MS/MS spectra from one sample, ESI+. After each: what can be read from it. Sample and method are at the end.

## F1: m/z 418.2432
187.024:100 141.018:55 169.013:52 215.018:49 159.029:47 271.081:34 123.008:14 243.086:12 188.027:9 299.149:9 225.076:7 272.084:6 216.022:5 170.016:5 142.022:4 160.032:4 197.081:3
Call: Ion C20H36NO8+, likely [M+NH4]+ of C20H32O8; structure open. Likely class: Carboxylic acids and derivatives. Retention 5.4 min.
Annotated peaks: 141.018 = C6H5O4+; 159.029 = C6H7O5+; 169.013 = C7H5O5+; 187.024 = C7H7O6+; 215.018 = C8H7O7+; 225.076 = C11H13O5+; 243.086 = C11H15O6+; 299.149 = C15H23O6+

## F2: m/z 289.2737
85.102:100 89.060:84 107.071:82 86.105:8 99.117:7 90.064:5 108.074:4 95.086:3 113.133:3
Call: Ion C17H37O3+, likely [M+H]+ of C17H36O3; structure open. Retention 5.6 min.
Structure candidates for C17H36O3 [M+H]+, most likely first: 2-(2-tridecoxyethoxy)ethanol, CCCCCCCCCCCCCOCCOCCO: 0.10; something else: 0.90
Annotated peaks: 85.102 = C6H13+; 99.117 = C7H15+; 107.071 = C4H11O3+

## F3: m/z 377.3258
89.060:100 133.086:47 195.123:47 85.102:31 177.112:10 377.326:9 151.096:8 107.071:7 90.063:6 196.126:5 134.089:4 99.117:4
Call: Ion formula C21H45O5+; adduct and structure open. Likely class: Organooxygen compounds. Retention 5.6 min.
Annotated peaks: 85.102 = C6H13+; 107.071 = C4H11O3+; 151.096 = C6H15O4+; 195.123 = C8H19O5+; 377.326 = precursor

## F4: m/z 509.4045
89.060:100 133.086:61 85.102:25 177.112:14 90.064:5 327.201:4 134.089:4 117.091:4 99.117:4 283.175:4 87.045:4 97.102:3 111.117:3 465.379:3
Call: Ion C27H57O8+, likely [M+H]+ of C27H56O8; structure open. Likely class: Organooxygen compounds. Retention 5.6 min.
Structure candidates for C27H56O8 [M+H]+, most likely first: CCCCCCCCCCCCCOCCOCCOCCOCCOCCOCCOCCO: 0.13; CC(C)CCCCCCCCCCOCCOCCOCCOCCOCCOCCOCCO: 0.09; something else: 0.78
Annotated peaks: 85.102 = C6H13+; 117.091 = C6H13O2+; 327.201 = C14H31O8+

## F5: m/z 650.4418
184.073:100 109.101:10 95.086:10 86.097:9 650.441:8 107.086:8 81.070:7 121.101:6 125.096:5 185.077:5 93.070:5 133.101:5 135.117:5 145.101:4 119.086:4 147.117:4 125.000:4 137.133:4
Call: Ion formula C33H65NO9P+; adduct and structure open. Likely class: Glycerophospholipids. Retention 5.6 min.
Annotated peaks: 81.070 = C6H9+; 86.097 = C5H12N+; 93.070 = C7H9+; 95.086 = C7H11+; 107.086 = C8H11+; 109.101 = C8H13+; 119.086 = C9H11+; 125.000 = C2H6O4P+; 135.117 = C10H15+; 145.101 = C11H13+; 147.117 = C11H15+; 184.073 = C5H15NO4P+; 650.441 = precursor

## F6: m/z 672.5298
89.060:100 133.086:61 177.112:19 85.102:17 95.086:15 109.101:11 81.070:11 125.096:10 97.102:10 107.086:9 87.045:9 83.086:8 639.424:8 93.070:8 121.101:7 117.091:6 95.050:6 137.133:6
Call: Ion C34H74NO11+, likely [M+NH4]+ of C34H70O11; structure open. Likely class: Organooxygen compounds. Retention 5.7 min.
Structure candidates for C34H70O11 [M+NH4]+, most likely first: CCCCCCCCCCCCCCOCCOCCOCCOCCOCCOCCOCCOCCOCCOCCO: 0.50; something else: 0.50
Annotated peaks: 81.070 = C6H9+; 83.086 = C6H11+; 85.102 = C6H13+; 87.045 = C4H7O2+; 89.060 = C4H9O2+; 93.070 = C7H9+; 95.050 = C6H7O+; 95.086 = C7H11+; 97.102 = C7H13+; 107.086 = C8H11+; 109.101 = C8H13+; 117.091 = C6H13O2+; 137.133 = C10H17+; 177.112 = C8H17O4+

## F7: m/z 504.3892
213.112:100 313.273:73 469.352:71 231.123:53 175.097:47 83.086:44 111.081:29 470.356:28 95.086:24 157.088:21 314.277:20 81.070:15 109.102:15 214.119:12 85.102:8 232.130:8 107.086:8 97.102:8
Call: Ion formula C27H54NO7+; adduct and structure open. Likely class: Glycerolipids. Retention 5.8 min.
Annotated peaks: 81.070 = C6H9+; 83.086 = C6H11+; 85.102 = C6H13+; 95.086 = C7H11+; 97.102 = C7H13+; 107.086 = C8H11+; 109.102 = C8H13+; 111.081 = C7H11O+; 157.088 = C11H11N+•; 175.097 = C8H15O4+; 213.112 = C11H17O4+; 231.123 = C11H19O5+; 313.273 = C19H37O3+; 469.352 = C27H49O6+ (H2O + NH3 lost)

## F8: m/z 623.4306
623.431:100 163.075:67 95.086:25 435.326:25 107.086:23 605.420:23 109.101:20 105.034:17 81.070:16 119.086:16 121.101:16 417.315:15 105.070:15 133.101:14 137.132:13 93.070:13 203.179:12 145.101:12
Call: Ion formula C39H59O6+; adduct and structure open. Retention 5.6 min.
Annotated peaks: 81.070 = C6H9+; 93.070 = C7H9+; 95.086 = C7H11+; 105.034 = C7H5O+; 105.070 = C8H9+; 107.086 = C8H11+; 109.101 = C8H13+; 119.086 = C9H11+; 137.132 = C10H17+; 145.101 = C11H13+; 163.075 = C10H11O2+; 203.179 = C15H23+; 417.315 = C30H41O+; 435.326 = C30H43O2+; 605.420 = C39H57O5+ (H2O lost); 623.431 = precursor

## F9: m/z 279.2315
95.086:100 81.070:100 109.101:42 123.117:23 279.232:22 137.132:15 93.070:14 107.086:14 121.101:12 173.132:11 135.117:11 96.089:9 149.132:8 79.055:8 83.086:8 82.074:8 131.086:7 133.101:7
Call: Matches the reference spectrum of FA 18:3: C18H30O2, ion [M+H]+. (fatty acid). Retention 5.2 min.
Annotated peaks: 79.055 = C6H7+; 81.070 = C6H9+; 83.086 = C6H11+; 93.070 = C7H9+; 95.086 = C7H11+; 107.086 = C8H11+; 109.101 = C8H13+; 123.117 = C9H15+; 131.086 = C10H11+; 135.117 = C10H15+; 137.132 = C10H17+; 149.132 = C11H17+; 279.232 = precursor

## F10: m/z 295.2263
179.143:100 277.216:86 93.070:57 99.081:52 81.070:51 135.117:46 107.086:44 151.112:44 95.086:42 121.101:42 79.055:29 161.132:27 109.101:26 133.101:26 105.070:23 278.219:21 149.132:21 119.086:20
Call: FA 18:3;O, C18H30O3, [M+H]+ (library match). Only the carbons, unsaturation and extra oxygens of the chain are known. Compound class: fatty acid. Retention 5.3 min.
Annotated peaks: 79.055 = C6H7+; 81.070 = C6H9+; 93.070 = C7H9+; 95.086 = C7H11+; 99.081 = C6H11O+; 105.070 = C8H9+; 107.086 = C8H11+; 109.101 = C8H13+; 119.086 = C9H11+; 135.117 = C10H15+; 149.132 = C11H17+; 151.112 = C10H15O+; 161.132 = C12H17+; 179.143 = C12H19O+; 277.216 = C18H29O2+ (H2O lost)

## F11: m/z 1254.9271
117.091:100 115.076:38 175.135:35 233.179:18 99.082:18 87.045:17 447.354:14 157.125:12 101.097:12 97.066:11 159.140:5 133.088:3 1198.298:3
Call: Ion formula C63H132NO22+; adduct and structure open. Retention 5.9 min.
Annotated peaks: 87.045 = C4H7O2+; 115.076 = C6H11O2+; 117.091 = C6H13O2+; 175.135 = C12H17N+•; 233.179 = C15H23NO+•

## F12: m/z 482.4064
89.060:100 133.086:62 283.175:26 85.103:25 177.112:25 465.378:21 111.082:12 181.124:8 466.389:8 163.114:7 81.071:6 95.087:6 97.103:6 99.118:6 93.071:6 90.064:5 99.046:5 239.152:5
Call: Ion C25H56NO7+, likely [M+NH4]+ of C25H52O7; structure open. Likely class: Organooxygen compounds. Retention 6.1 min.
Structure candidates for C25H52O7 [M+NH4]+, most likely first: CCCCCCCCCCCCCOCCOCCOCCOCCOCCOCCO: 0.30; CC(C)CCCCCCCCCCOCCOCCOCCOCCOCCOCCO: 0.09; something else: 0.61
Annotated peaks: 283.175 = C12H27O7+; 465.378 = C25H53O7+ (NH3 lost)

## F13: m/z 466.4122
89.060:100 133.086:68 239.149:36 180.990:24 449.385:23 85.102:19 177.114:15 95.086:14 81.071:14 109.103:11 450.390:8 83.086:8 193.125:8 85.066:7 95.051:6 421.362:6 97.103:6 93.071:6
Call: Ion C25H56NO6+, likely [M+NH4]+ of C25H52O6; structure open. Likely class: Organooxygen compounds. Retention 5.9 min.
Structure candidates for C25H52O6 [M+NH4]+, most likely first: CCCCCCCCCCCCCCCOCCOCCOCCOCCOCCO: 0.53; something else: 0.47
Annotated peaks: 83.086 = C6H11+; 85.102 = C6H13+; 95.086 = C7H11+; 239.149 = C10H23O6+; 449.385 = C25H53O6+ (NH3 lost)

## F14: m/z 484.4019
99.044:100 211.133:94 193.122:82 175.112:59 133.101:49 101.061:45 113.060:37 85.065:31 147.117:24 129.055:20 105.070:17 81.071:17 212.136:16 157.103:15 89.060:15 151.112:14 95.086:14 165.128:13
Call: Ion C28H54NO5+, likely [M+NH4]+ of C28H50O5; structure open. Retention 6.1 min.
Annotated peaks: 81.071 = C6H9+; 85.065 = C5H9O+; 95.086 = C7H11+; 99.044 = C5H7O2+; 105.070 = C8H9+; 113.060 = C6H9O2+; 129.055 = C6H9O3+; 147.117 = C11H15+; 151.112 = C10H15O+; 165.128 = C11H17O+; 175.112 = C12H15O+; 193.122 = C12H17O2+; 211.133 = C12H19O3+

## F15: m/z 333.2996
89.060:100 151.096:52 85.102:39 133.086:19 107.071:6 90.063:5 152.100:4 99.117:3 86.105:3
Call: Ion formula C19H41O4+; adduct and structure open. Likely class: Organooxygen compounds. Retention 5.6 min.
Annotated peaks: 85.102 = C6H13+; 107.071 = C4H11O3+; 151.096 = C6H15O4+

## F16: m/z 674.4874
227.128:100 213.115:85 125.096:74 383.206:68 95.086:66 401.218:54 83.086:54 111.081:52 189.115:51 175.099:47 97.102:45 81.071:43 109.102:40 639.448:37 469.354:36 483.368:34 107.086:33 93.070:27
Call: Ion formula C36H68NO10+; adduct and structure open. Likely class: Glycerolipids. Retention 5.9 min.
Annotated peaks: 81.071 = C6H9+; 83.086 = C6H11+; 93.070 = C7H9+; 95.086 = C7H11+; 97.102 = C7H13+; 107.086 = C8H11+; 109.102 = C8H13+; 111.081 = C7H11O+; 175.099 = C11H13NO+•; 189.115 = C12H15NO+•; 213.115 = C14H15NO+•; 227.128 = C12H19O4+; 401.218 = C20H33O8+; 469.354 = C27H49O6+; 483.368 = C28H51O6+; 639.448 = C36H63O9+ (H2O + NH3 lost)

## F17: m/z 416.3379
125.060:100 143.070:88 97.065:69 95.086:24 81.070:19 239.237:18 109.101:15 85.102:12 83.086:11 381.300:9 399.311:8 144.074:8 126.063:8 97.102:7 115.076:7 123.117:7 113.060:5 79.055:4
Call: Ion C23H46NO5+, likely [M+NH4]+ of C23H42O5; structure open. Likely class: Fatty Acyls. Retention 5.8 min.
Annotated peaks: 79.055 = C6H7+; 81.070 = C6H9+; 83.086 = C6H11+; 85.102 = C6H13+; 95.086 = C7H11+; 97.065 = C6H9O+; 97.102 = C7H13+; 109.101 = C8H13+; 113.060 = C6H9O2+; 115.076 = C6H11O2+; 123.117 = C9H15+; 125.060 = C7H9O2+; 143.070 = C7H11O3+; 239.237 = C16H31O+; 381.300 = C23H41O4+ (H2O + NH3 lost); 399.311 = C23H43O5+ (NH3 lost)

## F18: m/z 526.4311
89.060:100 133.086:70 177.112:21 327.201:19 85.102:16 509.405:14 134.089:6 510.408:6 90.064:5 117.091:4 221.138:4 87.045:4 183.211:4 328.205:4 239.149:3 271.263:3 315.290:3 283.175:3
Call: Ion C27H60NO8+, likely [M+NH4]+ of C27H56O8; structure open. Likely class: Organooxygen compounds. Retention 5.7 min.
Structure candidates for C27H56O8 [M+NH4]+, most likely first: CCCCCCCCCCCCCOCCOCCOCCOCCOCCOCCOCCO: 0.19; CCCCCCCCCCCC(C)OCCOCCOCCOCCOCCOCCOCCO (in silico): 0.10; something else: 0.71
Annotated peaks: 85.102 = C6H13+; 117.091 = C6H13O2+; 327.201 = C14H31O8+; 509.405 = C27H57O8+ (NH3 lost)

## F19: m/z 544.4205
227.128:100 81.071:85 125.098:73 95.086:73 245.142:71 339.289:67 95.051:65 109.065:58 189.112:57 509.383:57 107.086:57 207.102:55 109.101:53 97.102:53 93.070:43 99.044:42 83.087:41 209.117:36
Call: Ion formula C30H58NO7+; adduct and structure open. Retention 5.9 min.
Annotated peaks: 81.071 = C6H9+; 93.070 = C7H9+; 95.086 = C7H11+; 97.102 = C7H13+; 99.044 = C5H7O2+; 107.086 = C8H11+; 109.065 = C7H9O+; 109.101 = C8H13+; 189.112 = C9H17O4+; 207.102 = C12H15O3+; 209.117 = C12H17O3+; 227.128 = C12H19O4+; 245.142 = C15H19NO2+•; 339.289 = C21H39O3+; 509.383 = C30H53O6+ (H2O + NH3 lost)

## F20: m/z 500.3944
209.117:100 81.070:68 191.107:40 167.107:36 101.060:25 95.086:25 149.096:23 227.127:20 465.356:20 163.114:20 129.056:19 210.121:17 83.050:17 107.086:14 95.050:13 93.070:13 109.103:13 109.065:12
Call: Ion C28H54NO6+, likely [M+NH4]+ of C28H50O6; structure open. Retention 5.9 min.
Annotated peaks: 81.070 = C6H9+; 83.050 = C5H7O+; 93.070 = C7H9+; 95.050 = C6H7O+; 95.086 = C7H11+; 101.060 = C5H9O2+; 107.086 = C8H11+; 109.065 = C7H9O+; 167.107 = C10H15O2+; 191.107 = C12H15O2+; 209.117 = C12H17O3+; 227.127 = C12H19O4+; 465.356 = C28H49O5+ (H2O + NH3 lost)

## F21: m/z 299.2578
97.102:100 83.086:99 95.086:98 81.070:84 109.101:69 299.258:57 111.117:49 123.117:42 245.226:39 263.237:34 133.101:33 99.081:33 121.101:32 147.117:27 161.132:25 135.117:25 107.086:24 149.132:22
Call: Ion formula C18H35O3+; adduct and structure open. Retention 5.5 min.
Annotated peaks: 81.070 = C6H9+; 83.086 = C6H11+; 95.086 = C7H11+; 97.102 = C7H13+; 99.081 = C6H11O+; 107.086 = C8H11+; 109.101 = C8H13+; 111.117 = C8H15+; 123.117 = C9H15+; 135.117 = C10H15+; 147.117 = C11H15+; 149.132 = C11H17+; 161.132 = C12H17+; 245.226 = C18H29+ (3 H2O lost); 263.237 = C18H31O+ (2 H2O lost); 299.258 = precursor

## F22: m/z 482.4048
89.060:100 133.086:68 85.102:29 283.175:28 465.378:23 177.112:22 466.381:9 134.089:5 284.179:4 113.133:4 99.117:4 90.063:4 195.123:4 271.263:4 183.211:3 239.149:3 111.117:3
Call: Ion C25H56NO7+, likely [M+NH4]+ of C25H52O7; structure open. Likely class: Organooxygen compounds. Retention 5.6 min.
Structure candidates for C25H52O7 [M+NH4]+, most likely first: CCCCCCCCCCCCCOCCOCCOCCOCCOCCOCCO: 0.30; CC(C)CCCCCCCCCCOCCOCCOCCOCCOCCOCCO: 0.09; something else: 0.61
Annotated peaks: 85.102 = C6H13+; 99.117 = C7H15+; 113.133 = C8H17+; 283.175 = C12H27O7+; 465.378 = C25H53O7+ (NH3 lost)

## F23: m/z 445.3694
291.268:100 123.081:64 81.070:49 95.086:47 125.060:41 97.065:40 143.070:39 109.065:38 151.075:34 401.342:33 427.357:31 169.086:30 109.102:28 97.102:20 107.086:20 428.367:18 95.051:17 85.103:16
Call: Ion formula C29H49O3+; adduct and structure open. Retention 6.0 min.
Annotated peaks: 81.070 = C6H9+; 95.086 = C7H11+; 97.065 = C6H9O+; 97.102 = C7H13+; 107.086 = C8H11+; 109.065 = C7H9O+; 109.102 = C8H13+; 125.060 = C7H9O2+; 143.070 = C7H11O3+; 151.075 = C9H11O2+; 169.086 = C9H13O3+; 291.268 = C20H35O+; 401.342 = C27H45O2+ (C2H4O lost); 427.357 = C29H47O2+ (H2O lost)

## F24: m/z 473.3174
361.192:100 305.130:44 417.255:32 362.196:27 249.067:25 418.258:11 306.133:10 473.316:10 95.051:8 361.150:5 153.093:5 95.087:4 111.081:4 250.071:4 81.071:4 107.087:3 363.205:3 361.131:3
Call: Ion C29H46O3P+, likely [M+H]+ of C29H45O3P; structure open. Likely class: Benzene and substituted derivatives. Retention 6.1 min.
Structure candidates for C29H45O3P [M+H]+, most likely first: CC(C)(C)c1ccc(OP(C)(=O)Oc2ccc(C(C)(C)C)cc2C(C)(C)C)c(C(C)(C)C)c1: 0.25; bis(2,4-ditert-butylphenyl) methyl phosphite, COP(Oc1ccc(C(C)(C)C)cc1C(C)(C)C)Oc1ccc(C(C)(C)C)cc1C(C)(C)C: 0.14; Cc1cc(C(C)(C)C)c(OP(O)Oc2ccc(C(C)(C)C)cc2C(C)(C)C)c(C(C)(C)C)c1: 0.11; something else: 0.50
Annotated peaks: 249.067 = C13H14O3P+; 305.130 = C17H22O3P+; 361.192 = C21H30O3P+; 417.255 = C25H38O3P+ (C4H8 lost); 473.316 = precursor

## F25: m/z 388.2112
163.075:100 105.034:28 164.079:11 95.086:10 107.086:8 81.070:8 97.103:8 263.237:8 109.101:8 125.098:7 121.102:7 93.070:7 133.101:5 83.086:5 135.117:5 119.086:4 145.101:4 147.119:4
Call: Ion formula C22H30NO5+; adduct and structure open. Retention 5.3 min.
Annotated peaks: 81.070 = C6H9+; 83.086 = C6H11+; 93.070 = C7H9+; 95.086 = C7H11+; 105.034 = C7H5O+; 107.086 = C8H11+; 109.101 = C8H13+; 119.086 = C9H11+; 135.117 = C10H15+; 163.075 = C10H11O2+

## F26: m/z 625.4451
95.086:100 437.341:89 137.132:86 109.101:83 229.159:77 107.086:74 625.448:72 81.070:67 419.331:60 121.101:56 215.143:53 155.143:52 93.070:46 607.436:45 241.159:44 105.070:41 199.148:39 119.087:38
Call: Level 4: C39H60O6 | [M+H]+. Retention 5.7 min.
Annotated peaks: 81.070 = C6H9+; 93.070 = C7H9+; 95.086 = C7H11+; 105.070 = C8H9+; 107.086 = C8H11+; 109.101 = C8H13+; 137.132 = C10H17+; 155.143 = C10H19O+; 199.148 = C15H19+; 215.143 = C15H19O+; 229.159 = C16H21O+; 241.159 = C17H21O+; 419.331 = C30H43O+; 437.341 = C30H45O2+; 607.436 = C39H59O5+ (H2O lost); 625.448 = precursor

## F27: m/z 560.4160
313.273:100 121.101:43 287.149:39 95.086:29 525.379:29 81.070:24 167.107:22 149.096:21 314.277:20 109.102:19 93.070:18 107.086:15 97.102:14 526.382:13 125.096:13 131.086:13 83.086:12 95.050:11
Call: Ion C30H58NO8+, likely [M+NH4]+ of C30H54O8; structure open. Retention 5.8 min.
Annotated peaks: 81.070 = C6H9+; 83.086 = C6H11+; 93.070 = C7H9+; 95.050 = C6H7O+; 95.086 = C7H11+; 97.102 = C7H13+; 107.086 = C8H11+; 109.102 = C8H13+; 131.086 = C10H11+; 167.107 = C10H15O2+; 287.149 = C14H23O6+; 313.273 = C19H37O3+; 525.379 = C30H53O7+ (H2O + NH3 lost)

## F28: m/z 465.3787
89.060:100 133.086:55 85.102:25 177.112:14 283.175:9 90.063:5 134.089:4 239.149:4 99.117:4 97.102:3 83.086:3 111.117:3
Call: Ion C25H53O7+, likely [M+H]+ of C25H52O7; structure open. Likely class: Organooxygen compounds. Retention 5.6 min.
Structure candidates for C25H52O7 [M+H]+, most likely first: CCCCCCCCCCCCCOCCOCCOCCOCCOCCOCCO: 0.30; CC(C)CCCCCCCCCCOCCOCCOCCOCCOCCOCCO: 0.05; something else: 0.65
Annotated peaks: 85.102 = C6H13+; 283.175 = C12H27O7+

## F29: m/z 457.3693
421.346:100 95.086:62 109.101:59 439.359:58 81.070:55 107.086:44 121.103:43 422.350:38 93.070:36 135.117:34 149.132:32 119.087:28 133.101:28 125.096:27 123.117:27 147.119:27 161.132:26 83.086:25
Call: Ion C30H49O3+, likely [M+H]+ of C30H48O3; structure open. Retention 5.8 min.
Structure candidates for C30H48O3 [M+H]+, most likely first: Oleanolic acid, CC1(C)CCC2(C(=O)O)CCC3(C)C(=CCC4C5(C)CCC(O)C(C)(C)C5CCC43C)C2C1: 0.12; something else: 0.88
Annotated peaks: 81.070 = C6H9+; 83.086 = C6H11+; 93.070 = C7H9+; 95.086 = C7H11+; 107.086 = C8H11+; 109.101 = C8H13+; 123.117 = C9H15+; 135.117 = C10H15+; 149.132 = C11H17+; 161.132 = C12H17+; 421.346 = C30H45O+ (2 H2O lost); 439.359 = C30H47O2+ (H2O lost)

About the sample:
Species named by the depositors: Bike
MS platform: Q Exactive
Study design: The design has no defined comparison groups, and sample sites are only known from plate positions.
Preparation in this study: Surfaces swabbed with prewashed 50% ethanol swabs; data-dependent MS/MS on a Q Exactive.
Material: swab of bike, helmet or lock surface
Setting: bike and helmet surfaces
Extract: 50% ethanol swab
Dataset: Wide MS Course Human Habitat Group 1
